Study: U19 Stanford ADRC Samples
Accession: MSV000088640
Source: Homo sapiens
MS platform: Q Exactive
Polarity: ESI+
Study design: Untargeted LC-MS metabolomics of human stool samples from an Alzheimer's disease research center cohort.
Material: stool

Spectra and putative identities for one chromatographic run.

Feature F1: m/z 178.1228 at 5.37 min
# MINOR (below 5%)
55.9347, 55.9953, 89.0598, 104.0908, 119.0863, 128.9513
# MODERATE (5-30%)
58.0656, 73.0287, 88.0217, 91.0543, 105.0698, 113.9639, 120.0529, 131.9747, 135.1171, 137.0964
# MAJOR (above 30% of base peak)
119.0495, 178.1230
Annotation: Ion formula C11H16NO+; adduct and structure open. Confidence 1.00.
Candidates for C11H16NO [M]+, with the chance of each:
  trimethyl(phenacyl)azanium, C[N+](C)(C)CC(=O)c1ccccc1: 26%
  (2-formylphenyl)methyl-trimethylazanium, C[N+](C)(C)Cc1ccccc1C=O: 20%
  (3-formylphenyl)methyl-trimethylazanium, C[N+](C)(C)Cc1cccc(C=O)c1: 13%
  [(E)-2-(4-hydroxyphenyl)ethenyl]-trimethylazanium, C[N+](C)(C)C=Cc1ccc(O)cc1: 12%
  (4-formylphenyl)methyl-trimethylazanium, C[N+](C)(C)Cc1ccc(C=O)cc1: 5%
  not listed: 24%
Peak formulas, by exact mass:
  58.0656 C3H8N+
  91.0543 C7H7+
  105.0698 C8H9+
  119.0495 C8H7O+
  119.0863 C9H11+
  135.1171 C10H15+
  137.0964 C9H13O+
  178.1230 precursor

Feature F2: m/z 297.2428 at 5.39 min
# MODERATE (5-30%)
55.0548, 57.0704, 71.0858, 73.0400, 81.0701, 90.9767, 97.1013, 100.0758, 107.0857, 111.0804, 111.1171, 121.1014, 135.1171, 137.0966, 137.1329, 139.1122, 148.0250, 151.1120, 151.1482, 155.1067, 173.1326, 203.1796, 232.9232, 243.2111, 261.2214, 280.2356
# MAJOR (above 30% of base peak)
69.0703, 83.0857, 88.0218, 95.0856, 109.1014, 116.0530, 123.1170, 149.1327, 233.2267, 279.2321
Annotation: Ion formula C18H33O3+; adduct and structure open. Confidence 0.99.
Peak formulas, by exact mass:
  55.0548 C4H7+
  57.0704 C4H9+
  69.0703 C5H9+
  71.0858 C5H11+
  81.0701 C6H9+
  83.0857 C6H11+
  95.0856 C7H11+
  97.1013 C7H13+
  107.0857 C8H11+
  109.1014 C8H13+
  111.0804 C7H11O+
  111.1171 C8H15+
  121.1014 C9H13+
  123.1170 C9H15+
  135.1171 C10H15+
  137.0966 C9H13O+
  137.1329 C10H17+
  139.1122 C9H15O+
  149.1327 C11H17+
  151.1120 C10H15O+
  151.1482 C11H19+
  155.1067 C9H15O2+
  203.1796 C15H23+
  233.2267 C17H29+
  243.2111 C18H27+
  261.2214 C18H29O+
  279.2321 C18H31O2+

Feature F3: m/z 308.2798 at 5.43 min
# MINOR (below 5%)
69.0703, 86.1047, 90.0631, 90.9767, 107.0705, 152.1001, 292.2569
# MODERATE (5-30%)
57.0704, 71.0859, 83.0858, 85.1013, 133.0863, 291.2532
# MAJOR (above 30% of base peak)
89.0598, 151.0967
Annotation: Likely formula C16H34O4 ([M+NH4]+, ion C16H38NO4+). Likely class: Organooxygen compounds. Confidence 0.98.
Candidates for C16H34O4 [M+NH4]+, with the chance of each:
  2-[2-(2-decoxyethoxy)ethoxy]ethanol, CCCCCCCCCCOCCOCCOCCO: 49%
  2-[2-[2-(8-methylnonoxy)ethoxy]ethoxy]ethanol, CC(C)CCCCCCCOCCOCCOCCO: 14%
  2-[2-[2-(3-methylnonoxy)ethoxy]ethoxy]ethanol, CCCCCCC(C)CCOCCOCCOCCO: 6%
  2-[2-[2-(7-methylnonoxy)ethoxy]ethoxy]ethanol, CCC(C)CCCCCCOCCOCCOCCO: 4%
  not listed: 27%
Peak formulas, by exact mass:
  57.0704 C4H9+
  71.0859 C5H11+
  83.0858 C6H11+
  85.1013 C6H13+
  151.0967 C6H15O4+
  291.2532 C16H35O4+

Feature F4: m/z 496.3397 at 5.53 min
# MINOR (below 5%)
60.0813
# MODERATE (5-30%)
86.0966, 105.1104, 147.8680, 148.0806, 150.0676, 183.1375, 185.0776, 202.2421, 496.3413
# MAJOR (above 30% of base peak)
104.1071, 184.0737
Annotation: [M+H]+ of LPC 16:0, C24H50NO7P (rule-based lipid annotation).
Peak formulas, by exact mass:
  60.0813 C3H10N+
  86.0966 C5H12N+
  104.1071 C5H14NO+
  183.1375 C11H19O2+
  184.0737 C5H15NO4P+
  496.3413 precursor

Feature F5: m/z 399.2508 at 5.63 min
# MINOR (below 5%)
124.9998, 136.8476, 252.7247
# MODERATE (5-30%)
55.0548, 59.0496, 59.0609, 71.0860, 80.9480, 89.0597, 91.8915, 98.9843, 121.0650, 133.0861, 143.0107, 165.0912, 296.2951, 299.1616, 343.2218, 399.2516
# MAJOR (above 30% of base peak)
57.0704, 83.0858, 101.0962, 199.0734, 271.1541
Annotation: [M+H]+ of C18H39O7P: Tri(butoxyethyl)phosphate, CCCCOCCOP(=O)(OCCOCCCC)OCCOCCCC. Likely class: Organic phosphoric acids and derivatives. Confidence 0.93.
Candidates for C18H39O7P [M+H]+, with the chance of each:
  Tri(butoxyethyl)phosphate, CCCCOCCOP(=O)(OCCOCCCC)OCCOCCCC: 93%
  not listed: 7%
Peak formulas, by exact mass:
  55.0548 C4H7+
  57.0704 C4H9+ from *CCCC
  59.0496 C3H7O+
  71.0860 C5H11+
  83.0858 C6H11+
  89.0597 C4H9O2+
  98.9843 H4O4P+
  101.0962 C6H13O+ from *CCOCCCC
  121.0650 C8H9O+
  124.9998 C2H6O4P+
  133.0861 C6H13O3+
  143.0107 C2H8O5P+
  165.0912 C10H13O2+
  199.0734 C6H16O5P+
  299.1616 C12H28O6P+ from *OP(=O)(OCCOCCCC)OCCOCCCC
  399.2516 precursor

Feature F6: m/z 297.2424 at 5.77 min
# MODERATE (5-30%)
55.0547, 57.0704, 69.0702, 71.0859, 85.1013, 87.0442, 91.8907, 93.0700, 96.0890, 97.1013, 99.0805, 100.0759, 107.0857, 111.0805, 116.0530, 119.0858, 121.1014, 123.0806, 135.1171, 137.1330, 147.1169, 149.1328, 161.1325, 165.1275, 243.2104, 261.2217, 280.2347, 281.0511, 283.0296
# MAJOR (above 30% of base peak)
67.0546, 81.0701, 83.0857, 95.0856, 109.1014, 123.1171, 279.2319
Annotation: Ion formula C18H33O3+; adduct and structure open. Confidence 1.00.
Peak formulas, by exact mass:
  55.0547 C4H7+
  57.0704 C4H9+
  67.0546 C5H7+
  69.0702 C5H9+
  71.0859 C5H11+
  81.0701 C6H9+
  83.0857 C6H11+
  85.1013 C6H13+
  87.0442 C4H7O2+
  93.0700 C7H9+
  95.0856 C7H11+
  97.1013 C7H13+
  99.0805 C6H11O+
  107.0857 C8H11+
  109.1014 C8H13+
  111.0805 C7H11O+
  119.0858 C9H11+
  121.1014 C9H13+
  123.0806 C8H11O+
  123.1171 C9H15+
  135.1171 C10H15+
  137.1330 C10H17+
  147.1169 C11H15+
  149.1328 C11H17+
  161.1325 C12H17+
  165.1275 C11H17O+
  243.2104 C18H27+
  261.2217 C18H29O+
  279.2319 C18H31O2+

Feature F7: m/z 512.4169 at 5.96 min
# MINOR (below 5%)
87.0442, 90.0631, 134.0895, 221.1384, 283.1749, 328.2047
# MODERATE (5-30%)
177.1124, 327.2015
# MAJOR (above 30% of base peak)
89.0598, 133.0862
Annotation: Likely formula C26H54O8 ([M+NH4]+, ion C26H58NO8+). Likely class: Organooxygen compounds. Confidence 0.96.
Candidates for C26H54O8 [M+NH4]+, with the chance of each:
  Dodecylheptaglycol, CCCCCCCCCCCCOCCOCCOCCOCCOCCOCCOCCO: 30%
  CCCCCCCCCCC(C)OCCOCCOCCOCCOCCOCCOCCO (in silico): 5%
  not listed: 65%
Peak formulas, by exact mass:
  89.0598 C4H9O2+
  133.0862 C6H13O3+
  177.1124 C8H17O4+
  327.2015 C14H31O8+

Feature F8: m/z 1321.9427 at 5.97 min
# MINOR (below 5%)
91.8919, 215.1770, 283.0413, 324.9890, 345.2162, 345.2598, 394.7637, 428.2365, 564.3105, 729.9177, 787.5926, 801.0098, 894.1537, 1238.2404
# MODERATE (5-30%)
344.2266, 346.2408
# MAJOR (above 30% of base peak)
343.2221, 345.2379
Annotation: Unknown.

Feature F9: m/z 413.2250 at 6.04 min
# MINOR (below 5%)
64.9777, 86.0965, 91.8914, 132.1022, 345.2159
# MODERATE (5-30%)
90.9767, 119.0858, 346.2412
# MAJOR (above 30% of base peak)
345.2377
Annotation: Not annotated.

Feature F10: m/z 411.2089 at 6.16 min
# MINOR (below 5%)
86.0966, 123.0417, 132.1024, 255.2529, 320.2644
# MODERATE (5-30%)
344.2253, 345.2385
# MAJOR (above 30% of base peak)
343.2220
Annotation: Unassigned.

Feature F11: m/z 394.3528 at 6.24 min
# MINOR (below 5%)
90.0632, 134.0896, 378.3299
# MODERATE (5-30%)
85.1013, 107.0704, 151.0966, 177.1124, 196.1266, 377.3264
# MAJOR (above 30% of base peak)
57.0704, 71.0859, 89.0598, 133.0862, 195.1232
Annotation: Likely formula C21H44O5 ([M+NH4]+, ion C21H48NO5+). Likely class: Organooxygen compounds. Confidence 0.99.
Candidates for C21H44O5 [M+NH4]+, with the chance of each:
  2-[2-[2-(2-tridecoxyethoxy)ethoxy]ethoxy]ethanol, CCCCCCCCCCCCCOCCOCCOCCOCCO: 30%
  2-[2-[2-[2-(11-methyldodecoxy)ethoxy]ethoxy]ethoxy]ethanol, CC(C)CCCCCCCCCCOCCOCCOCCOCCO: 5%
  not listed: 65%
Peak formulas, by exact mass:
  57.0704 C4H9+
  71.0859 C5H11+
  85.1013 C6H13+
  107.0704 C4H11O3+
  151.0966 C6H15O4+
  195.1232 C8H19O5+
  377.3264 C21H45O5+

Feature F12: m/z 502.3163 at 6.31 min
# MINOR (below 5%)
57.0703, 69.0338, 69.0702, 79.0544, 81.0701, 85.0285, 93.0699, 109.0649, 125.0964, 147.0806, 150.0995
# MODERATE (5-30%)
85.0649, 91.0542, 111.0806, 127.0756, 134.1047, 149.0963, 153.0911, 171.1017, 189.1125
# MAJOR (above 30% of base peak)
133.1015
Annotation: Level 3: C29H40O6 | [M+NH4]+ | C1(c2ccc(CCC)cc2)OC(C(O)CO)C2OC(c3ccc(CCC)cc3)OC(CCC)C2O1 or isomer. Compound class: Benzenoids > Benzene and substituted derivatives.
Peak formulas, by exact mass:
  79.0544 C6H7+
  85.0649 C5H9O+
  91.0542 C7H7+
  109.0649 C7H9O+
  133.1015 C10H13+
  147.0806 C10H11O+
  149.0963 C10H13O+
  153.0911 C9H13O2+
  171.1017 C9H15O3+
  189.1125 C9H17O4+

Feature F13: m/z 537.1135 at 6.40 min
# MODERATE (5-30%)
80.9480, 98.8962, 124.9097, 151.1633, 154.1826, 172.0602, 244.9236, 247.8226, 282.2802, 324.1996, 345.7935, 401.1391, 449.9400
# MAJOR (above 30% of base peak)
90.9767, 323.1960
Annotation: No annotation.

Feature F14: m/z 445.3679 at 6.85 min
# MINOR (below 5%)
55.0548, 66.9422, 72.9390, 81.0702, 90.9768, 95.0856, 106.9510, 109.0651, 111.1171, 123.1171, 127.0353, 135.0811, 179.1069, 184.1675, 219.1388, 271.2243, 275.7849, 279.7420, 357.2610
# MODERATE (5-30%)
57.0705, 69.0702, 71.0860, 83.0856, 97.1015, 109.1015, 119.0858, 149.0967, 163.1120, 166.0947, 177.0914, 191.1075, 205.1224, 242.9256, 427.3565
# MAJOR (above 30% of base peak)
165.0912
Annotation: Ion formula C29H49O3+; adduct and structure open. Likely class: Prenol lipids. Confidence 1.00.
Peak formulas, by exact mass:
  55.0548 C4H7+
  57.0705 C4H9+
  69.0702 C5H9+
  71.0860 C5H11+
  81.0702 C6H9+
  83.0856 C6H11+
  97.1015 C7H13+
  109.1015 C8H13+
  119.0858 C9H11+
  149.0967 C10H13O+
  163.1120 C11H15O+
  165.0912 C10H13O2+
  177.0914 C11H13O2+
  191.1075 C12H15O2+
  205.1224 C13H17O2+
  427.3565 C29H47O2+

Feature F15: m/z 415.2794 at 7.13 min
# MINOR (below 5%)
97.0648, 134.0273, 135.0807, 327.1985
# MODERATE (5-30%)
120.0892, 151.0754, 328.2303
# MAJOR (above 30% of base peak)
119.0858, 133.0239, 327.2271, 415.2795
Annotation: No annotation.

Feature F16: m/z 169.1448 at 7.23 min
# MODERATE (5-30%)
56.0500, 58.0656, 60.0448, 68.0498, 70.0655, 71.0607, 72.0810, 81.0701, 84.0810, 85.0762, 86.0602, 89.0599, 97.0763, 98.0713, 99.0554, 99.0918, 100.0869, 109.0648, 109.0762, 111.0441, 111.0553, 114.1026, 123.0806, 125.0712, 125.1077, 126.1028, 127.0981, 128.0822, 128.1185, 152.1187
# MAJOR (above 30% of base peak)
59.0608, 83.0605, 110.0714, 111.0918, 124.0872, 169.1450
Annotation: Likely formula C8H16N4 ([M+H]+, ion C8H17N4+). Confidence 0.80.
Peak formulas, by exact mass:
  56.0500 C3H6N+
  58.0656 C3H8N+
  59.0608 C2H7N2+
  68.0498 C4H6N+
  70.0655 C4H8N+
  71.0607 C3H7N2+
  72.0810 C4H10N+
  81.0701 C6H9+
  83.0605 C4H7N2+
  84.0810 C5H10N+
  85.0762 C4H9N2+
  97.0763 C5H9N2+
  98.0713 C4H8N3+
  99.0918 C5H11N2+
  100.0869 C4H10N3+
  109.0762 C6H9N2+
  110.0714 C5H8N3+
  111.0918 C6H11N2+
  114.1026 C5H12N3+
  124.0872 C6H10N3+
  125.1077 C7H13N2+
  126.1028 C6H12N3+
  127.0981 C5H11N4+
  128.1185 C6H14N3+
  152.1187 C8H14N3+
  169.1450 precursor

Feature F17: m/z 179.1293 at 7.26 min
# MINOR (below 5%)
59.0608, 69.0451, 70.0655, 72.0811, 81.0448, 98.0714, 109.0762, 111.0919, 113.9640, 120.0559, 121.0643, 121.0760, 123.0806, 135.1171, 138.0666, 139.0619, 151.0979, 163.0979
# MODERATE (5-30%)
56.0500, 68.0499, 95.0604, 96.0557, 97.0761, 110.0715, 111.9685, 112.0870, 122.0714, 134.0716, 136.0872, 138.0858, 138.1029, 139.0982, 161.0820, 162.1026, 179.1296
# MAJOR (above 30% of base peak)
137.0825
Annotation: Ion formula C9H15N4+; adduct and structure open. Confidence 1.00.
Peak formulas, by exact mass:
  56.0500 C3H6N+
  59.0608 C2H7N2+
  68.0499 C4H6N+
  95.0604 C5H7N2+
  96.0557 C4H6N3+
  97.0761 C5H9N2+
  110.0715 C5H8N3+
  111.0919 C6H11N2+
  112.0870 C5H10N3+
  120.0559 C6H6N3+
  122.0714 C6H8N3+
  134.0716 C7H8N3+
  136.0872 C7H10N3+
  137.0825 C6H9N4+
  138.1029 C7H12N3+
  139.0982 C6H11N4+
  162.1026 C9H12N3+
  163.0979 C8H11N4+
  179.1296 precursor

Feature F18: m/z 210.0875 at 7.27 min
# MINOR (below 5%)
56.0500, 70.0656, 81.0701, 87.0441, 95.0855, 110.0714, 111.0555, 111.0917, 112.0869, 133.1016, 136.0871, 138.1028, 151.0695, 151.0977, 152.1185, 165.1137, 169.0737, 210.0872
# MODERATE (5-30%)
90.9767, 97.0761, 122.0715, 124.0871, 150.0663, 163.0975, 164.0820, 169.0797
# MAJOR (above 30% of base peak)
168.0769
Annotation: Tentative composition C9H12N3O3+. Confidence 0.85.
Peak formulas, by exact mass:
  97.0761 C5H9N2+
  110.0714 C5H8N3+
  122.0715 C6H8N3+
  124.0871 C6H10N3+
  150.0663 C7H8N3O+
  164.0820 C8H10N3O+
  168.0769 C7H10N3O2+
  210.0872 precursor
